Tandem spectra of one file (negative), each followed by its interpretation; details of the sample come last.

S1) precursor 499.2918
> 20 % | 59.014 [C2H3O2-],71.014 [C3H3O2-],457.281 [C24H41O8- loss of C2H2O],499.291 [C26H43O9- (precursor)]
5–20 % | 73.030 [C3H5O2-],83.014 [C4H3O2-],89.024 [C3H5O3-],101.024 [C4H5O3-],113.025 [C5H5O3-],277.217 [C18H29O2-],295.228 [C18H31O3-],439.270 [C24H39O7- loss of C2H4O2]
≤ 5 % | 69.035,72.993 [C2HO3-],85.030 [C4H5O2-],87.009 [C3H3O3-],119.035 [C4H7O4-],458.283
Composition C26H43O9-; not identified further. Confidence 0.98. CE 27.5.

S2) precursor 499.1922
> 20 % | 467.165 [C33H23O3- loss of CH4O],481.182 [C34H25O3- loss of H2O],484.168 [C33H24O4-•],499.192 [C34H27O4- (precursor)]
5–20 % | 232.054,234.069 [C16H10O2-•],235.077 [C16H11O2-],247.076 [C17H11O2-],248.084 [C17H12O2-•],249.093 [C17H13O2-],250.100 [C17H14O2-•],251.108 [C17H15O2-],263.108 [C18H15O2-],465.150 [C33H21O3- loss of CH6O],466.157 [C33H22O3-•],483.162 [C33H23O4- loss of CH4],485.172
≤ 5 % | 451.133
Ion formula probably C34H27O4-. Confidence 0.71. CE 27.5.

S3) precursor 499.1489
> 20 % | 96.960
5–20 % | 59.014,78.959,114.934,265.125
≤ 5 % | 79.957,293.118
Not annotated. CE 27.5.

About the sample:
Species named by the depositors: Juncus setchuensis
Mass spectrometer: Q Exactive
Dataset: Reference metabolome of Juncus setchuensis, several tissues, redundant spectra removed
